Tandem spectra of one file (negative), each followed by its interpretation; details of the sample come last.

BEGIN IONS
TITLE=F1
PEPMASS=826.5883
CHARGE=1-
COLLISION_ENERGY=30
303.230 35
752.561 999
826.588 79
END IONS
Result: Ion formula C46H85NO9P-; adduct and structure open. Class: Glycerophospholipids. Confidence 0.99. RT = 64 s

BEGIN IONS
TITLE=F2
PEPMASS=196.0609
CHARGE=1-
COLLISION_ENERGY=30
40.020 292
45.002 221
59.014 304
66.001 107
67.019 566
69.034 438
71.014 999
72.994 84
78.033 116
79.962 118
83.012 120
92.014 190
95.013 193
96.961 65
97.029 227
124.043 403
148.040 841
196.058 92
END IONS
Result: Fragments: 148.040 C8H6NO2-, 71.014 C3H3O2-, 69.034 C4H5O-, 67.019 C4H3O-. Ion formula C9H10NO4-; adduct and structure open. Confidence 0.94. RT = 68 s

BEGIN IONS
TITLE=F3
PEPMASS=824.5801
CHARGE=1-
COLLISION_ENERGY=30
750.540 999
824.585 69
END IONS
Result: Ion formula C46H83NO9P-; adduct and structure open. Class: Glycerophospholipids. Confidence 0.99. RT = 97 s

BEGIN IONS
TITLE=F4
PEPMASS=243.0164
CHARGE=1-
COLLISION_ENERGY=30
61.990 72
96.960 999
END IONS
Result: Ion C6H11O8S-, likely [M-H]- of C6H12O8S; structure open. Confidence 0.99. RT = 93 s.
Ranked candidates for C6H12O8S [M-H]-: CC1OC(OS(=O)(=O)O)C(O)C(O)C1O, p=12%; CC1OC(O)C(O)C(OS(=O)(=O)O)C1O, p=7%; [(2S)-3,4,5-trihydroxyoxan-2-yl]methyl hydrogen sulfate, O=S(=O)(O)OCC1OCC(O)C(O)C1O, p=6%; CC(OS(=O)(=O)O)C(O)C(O)C(O)C=O, p=5%; something else, p=70%

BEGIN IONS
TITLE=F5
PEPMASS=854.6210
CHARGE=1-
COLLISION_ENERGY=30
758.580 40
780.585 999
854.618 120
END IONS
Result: Ion C48H89NO9P-, likely [M+CH3COO]- of C46H86NO7P; structure open. Class: Glycerophospholipids. Confidence 0.93. RT = 58 s

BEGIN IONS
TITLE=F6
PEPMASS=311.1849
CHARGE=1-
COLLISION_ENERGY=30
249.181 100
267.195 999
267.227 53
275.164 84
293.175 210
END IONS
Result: Main product ions: 293.175 C17H25O4-, 267.195 C16H27O3-. Ion C17H27O5-, likely [M-H]- of C17H28O5; structure open. Confidence 0.98. RT = 64 s.
Ranked candidates for C17H28O5 [M-H]-: 11-(2-hydroxy-3,4-dimethyl-5-oxofuran-2-yl)undecanoic acid, CC1=C(C)C(O)(CCCCCCCCCCC(=O)O)OC1=O, p=35%; something else, p=65%

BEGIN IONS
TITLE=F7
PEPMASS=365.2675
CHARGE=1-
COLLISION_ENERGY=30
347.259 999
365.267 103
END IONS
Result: Ion C22H37O4-, likely [M-H]- of C22H38O4; structure open. Class: Fatty Acyls. Confidence 0.99. RT = 56 s

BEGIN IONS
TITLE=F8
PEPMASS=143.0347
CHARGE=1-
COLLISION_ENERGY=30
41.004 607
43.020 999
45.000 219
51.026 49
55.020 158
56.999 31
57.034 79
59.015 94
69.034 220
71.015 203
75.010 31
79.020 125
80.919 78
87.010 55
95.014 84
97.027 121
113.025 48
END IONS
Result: Peaks explained: 71.015 C3H3O2-, 69.034 C4H5O-, 55.020 C3H3O-, 45.000 CHO2-, 43.020 C2H3O-, 41.004 C2HO-. Ion formula C6H7O4-; adduct and structure open. Confidence 1.00. RT = 71 s

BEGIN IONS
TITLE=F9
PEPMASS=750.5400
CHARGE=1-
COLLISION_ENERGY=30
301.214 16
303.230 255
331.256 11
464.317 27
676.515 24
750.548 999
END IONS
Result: Fragments: 464.317 C23H47NO6P-, 303.230 C20H31O2-, 301.214 C20H29O2-. [M-H]- of PE O-38:5, C43H78NO7P. Confidence 0.91. RT = 63 s

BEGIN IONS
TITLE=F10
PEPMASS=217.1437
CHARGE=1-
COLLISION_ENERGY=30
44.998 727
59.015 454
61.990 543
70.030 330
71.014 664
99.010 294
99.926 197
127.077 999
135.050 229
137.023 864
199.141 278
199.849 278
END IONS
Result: Fragments: 127.077 C7H11O2-, 71.014 C3H3O2-, 59.015 C2H3O2-, 44.998 CHO2-. Ion formula C11H21O4-; adduct and structure open. Confidence 0.93. RT = 70 s

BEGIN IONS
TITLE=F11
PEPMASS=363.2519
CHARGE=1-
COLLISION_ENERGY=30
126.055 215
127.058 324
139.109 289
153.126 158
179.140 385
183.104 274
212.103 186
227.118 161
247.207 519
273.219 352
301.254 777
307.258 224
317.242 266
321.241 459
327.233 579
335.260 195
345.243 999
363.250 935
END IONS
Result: Ion formula C22H35O4-; adduct and structure open. Confidence 0.95. RT = 56 s.
Ranked candidates for C22H36O4 [M-H]-: Ciprostene (calcium salt), CCCCCC(O)C=CC1C(O)CC2(C)CC(=CCCCC(=O)O)CC12, p=26%; CC1CCC(C(O)C=CC2CCC(O)C2CC=CCCCC(=O)O)C1C, p=7%; CC1(C(O)C=CC2CCC(O)C2CC=CCCCC(=O)O)CCCCC1, p=5%; something else, p=62%

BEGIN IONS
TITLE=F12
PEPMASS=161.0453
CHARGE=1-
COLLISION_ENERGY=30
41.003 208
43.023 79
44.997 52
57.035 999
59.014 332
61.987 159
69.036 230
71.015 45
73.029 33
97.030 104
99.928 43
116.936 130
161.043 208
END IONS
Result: Fragments: 97.030 C5H5O2-, 69.036 C4H5O-, 59.014 C2H3O2-, 57.035 C3H5O-, 44.997 CHO2-, 41.003 C2HO-. Ion formula C6H9O5-; adduct and structure open. Confidence 1.00. RT = 71 s

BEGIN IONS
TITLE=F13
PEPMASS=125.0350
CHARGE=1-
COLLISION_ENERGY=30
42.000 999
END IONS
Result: Ion formula C5H5N2O2-; adduct and structure open. Confidence 0.93. RT = 78 s.
Ranked candidates for C5H6N2O2 [M-H]-: Thymine, Cc1cnc(O)nc1O, p=21%; something else, p=79%

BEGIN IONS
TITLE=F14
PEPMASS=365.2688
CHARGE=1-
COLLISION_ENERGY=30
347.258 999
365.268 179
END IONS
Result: Ion C22H37O4-, likely [M-H]- of C22H38O4; structure open. Class: Fatty Acyls. Confidence 0.99. RT = 94 s

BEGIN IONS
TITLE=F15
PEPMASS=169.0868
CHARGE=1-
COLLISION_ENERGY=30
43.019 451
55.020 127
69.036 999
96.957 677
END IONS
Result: Peaks explained: 69.036 C4H5O-, 55.020 C3H3O-, 43.019 C2H3O-. Ion formula C9H13O3-; adduct and structure open. Confidence 0.90. RT = 99 s.
Ranked candidates for C9H14O3 [M-H]-: 5-[(1R)-1-hydroxybutyl]-3-methylideneoxolan-2-one, C=C1CC(C(O)CCC)OC1=O, p=11%; something else, p=89%

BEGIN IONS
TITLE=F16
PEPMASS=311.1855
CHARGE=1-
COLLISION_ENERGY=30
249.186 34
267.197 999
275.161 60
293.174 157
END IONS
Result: Fragments: 293.174 C17H25O4-, 267.197 C16H27O3-. Ion C17H27O5-, likely [M-H]- of C17H28O5; structure open. Confidence 0.98. RT = 67 s.
Ranked candidates for C17H28O5 [M-H]-: 11-(2-hydroxy-3,4-dimethyl-5-oxofuran-2-yl)undecanoic acid, CC1=C(C)C(O)(CCCCCCCCCCC(=O)O)OC1=O, p=35%; something else, p=65%

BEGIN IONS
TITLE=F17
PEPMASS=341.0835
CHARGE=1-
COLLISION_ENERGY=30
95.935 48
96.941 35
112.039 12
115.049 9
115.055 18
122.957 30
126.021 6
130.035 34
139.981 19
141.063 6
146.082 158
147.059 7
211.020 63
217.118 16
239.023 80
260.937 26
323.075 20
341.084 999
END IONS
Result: Fragment formulas: 323.075 C11H19N2O5S2-, 146.082 C6H12NO3-, 130.035 C5H8NOS-, 122.957 C2H3O2S2-, 115.055 C9H7-, 96.941 HO2S2-. Ion C11H21N2O6S2-, likely [M-H]- of C11H22N2O6S2; structure open. Class: Carboxylic acids and derivatives. Confidence 0.96. RT = 77 s.
Ranked candidates for C11H22N2O6S2 [M-H]-: CC(C)(CO)C(O)C(=O)NCCC(=O)NCCS(=O)(=O)S (in silico), p=12%; something else, p=88%

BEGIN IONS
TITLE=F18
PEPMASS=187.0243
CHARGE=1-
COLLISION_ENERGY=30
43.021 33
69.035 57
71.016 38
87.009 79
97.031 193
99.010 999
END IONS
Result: Fragments: 99.010 C4H3O3-, 97.031 C5H5O2-, 87.009 C3H3O3-, 69.035 C4H5O-. Ion C7H7O6-, likely [M-H]- of C7H8O6; structure open. Confidence 0.98. RT = 85 s.
Ranked candidates for C7H8O6 [M-H]-: 2,4-dioxoheptanedioic acid, O=C(O)CCC(=O)CC(=O)C(=O)O (in silico), p=12%; 2,4-dihydroxy-6-methylidene-5-oxooxane-2-carboxylic acid, C=C1OC(O)(C(=O)O)CC(O)C1=O, p=4%; something else, p=84%

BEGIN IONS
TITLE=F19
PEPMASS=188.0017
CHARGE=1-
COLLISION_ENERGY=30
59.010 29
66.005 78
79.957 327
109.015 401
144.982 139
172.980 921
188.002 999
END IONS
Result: Ion C6H6NO4S-, likely [M-H]- of C6H7NO4S; structure open. Confidence 1.00. RT = 64 s.
Ranked candidates for C6H7NO4S [M-H]-: 5-methoxypyridine-3-sulfonic acid, COc1cncc(S(=O)(=O)O)c1, p=22%; 6-methoxypyridine-3-sulfonic acid, COc1ccc(S(=O)(=O)O)cn1, p=17%; something else, p=61%

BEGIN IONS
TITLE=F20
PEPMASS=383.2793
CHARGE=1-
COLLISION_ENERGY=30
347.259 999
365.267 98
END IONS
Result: Main product ions: 365.267 C22H37O4-, 347.259 C22H35O3-. Ion C22H39O5-, likely [M-H]- of C22H40O5; structure open. Class: Fatty Acyls. Confidence 0.92. RT = 87 s.
Ranked candidates for C22H40O5 [M-H]-: CCCCC(C)(O)CC=CC1C(O)CC(=O)C1CCCCCCC(O)CO, p=7%; CCCCC(C)CC(O)CCC1C(O)CC(=O)C1CCCCCCC(=O)O (in silico), p=4%; something else, p=89%

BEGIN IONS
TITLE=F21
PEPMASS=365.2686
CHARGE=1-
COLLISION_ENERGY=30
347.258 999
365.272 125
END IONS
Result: Ion C22H37O4-, likely [M-H]- of C22H38O4; structure open. Class: Fatty Acyls. Confidence 0.99. RT = 92 s

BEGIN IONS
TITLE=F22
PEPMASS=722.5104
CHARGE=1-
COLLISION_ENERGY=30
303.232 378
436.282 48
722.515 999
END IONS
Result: Main product ions: 436.282 C21H43NO6P-, 303.232 C20H31O2-. Ion C41H73NO7P-, likely [M-H]- of C41H74NO7P; structure open. Class: Glycerophospholipids. Confidence 0.98. RT = 98 s

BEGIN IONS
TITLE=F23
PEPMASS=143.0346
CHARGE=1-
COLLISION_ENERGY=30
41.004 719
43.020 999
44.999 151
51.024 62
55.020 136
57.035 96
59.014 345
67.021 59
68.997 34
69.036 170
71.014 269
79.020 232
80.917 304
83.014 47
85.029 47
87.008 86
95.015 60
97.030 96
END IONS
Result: Peaks explained: 43.020 C2H3O-, 41.004 C2HO-. Ion formula C6H7O4-; adduct and structure open. Confidence 1.00. RT = 67 s

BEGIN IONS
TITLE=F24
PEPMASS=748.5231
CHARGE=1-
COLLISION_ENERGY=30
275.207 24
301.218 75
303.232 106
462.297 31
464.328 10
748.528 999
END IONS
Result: Assigned ions: 462.297 C23H45NO6P-, 303.232 C20H31O2-, 301.218 C20H29O2-. Ion C43H75NO7P-, likely [M-H]- of C43H76NO7P; structure open. Class: Glycerophospholipids. Confidence 0.98. RT = 62 s

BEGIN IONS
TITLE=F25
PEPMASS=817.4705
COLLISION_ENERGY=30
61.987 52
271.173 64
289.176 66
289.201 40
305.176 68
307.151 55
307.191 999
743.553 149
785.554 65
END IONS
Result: Not annotated. RT = 90 s

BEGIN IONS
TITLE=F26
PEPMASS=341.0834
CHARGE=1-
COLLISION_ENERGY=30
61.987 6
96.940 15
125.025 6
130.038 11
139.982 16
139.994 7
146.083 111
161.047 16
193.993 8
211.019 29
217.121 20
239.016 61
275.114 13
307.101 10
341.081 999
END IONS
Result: Fragment formulas: 239.016 C6H11N2O4S2-, 146.083 C6H12NO3-. Ion C11H21N2O6S2-, likely [M-H]- of C11H22N2O6S2; structure open. Class: Carboxylic acids and derivatives. Confidence 0.94. RT = 80 s.
Ranked candidates for C11H22N2O6S2 [M-H]-: CC(C)(CO)C(O)C(=O)NCCC(=O)NCCS(=O)(=O)S (in silico), p=12%; something else, p=88%

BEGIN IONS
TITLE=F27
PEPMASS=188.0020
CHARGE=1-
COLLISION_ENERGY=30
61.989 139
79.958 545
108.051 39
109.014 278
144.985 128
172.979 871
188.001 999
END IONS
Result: Ion formula C6H6NO4S-; adduct and structure open. Confidence 1.00. RT = 73 s

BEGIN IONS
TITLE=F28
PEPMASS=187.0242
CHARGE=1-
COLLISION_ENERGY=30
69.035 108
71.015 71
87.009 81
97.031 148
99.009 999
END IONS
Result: Assigned ions: 99.009 C4H3O3-, 97.031 C5H5O2-, 69.035 C4H5O-. Ion C7H7O6-, likely [M-H]- of C7H8O6; structure open. Confidence 0.98. RT = 80 s.
Ranked candidates for C7H8O6 [M-H]-: 2,4-dioxoheptanedioic acid, O=C(O)CCC(=O)CC(=O)C(=O)O (in silico), p=12%; 2,4-dihydroxy-6-methylidene-5-oxooxane-2-carboxylic acid, C=C1OC(O)(C(=O)O)CC(O)C1=O, p=4%; something else, p=84%

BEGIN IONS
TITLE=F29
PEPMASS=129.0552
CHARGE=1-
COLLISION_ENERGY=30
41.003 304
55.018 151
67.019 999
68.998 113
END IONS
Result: Peaks explained: 67.019 C4H3O-, 55.018 C3H3O-, 41.003 C2HO-. Ion formula C6H9O3-; adduct and structure open. Confidence 0.99. RT = 64 s

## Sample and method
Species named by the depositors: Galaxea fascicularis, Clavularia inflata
Instrument: ABI Sciex 6600 TripleTOF
Material: whole coral holobiont
Time: 72 h
Treatment: heat stress (33 °C)
Method: HILIC, negative mode
This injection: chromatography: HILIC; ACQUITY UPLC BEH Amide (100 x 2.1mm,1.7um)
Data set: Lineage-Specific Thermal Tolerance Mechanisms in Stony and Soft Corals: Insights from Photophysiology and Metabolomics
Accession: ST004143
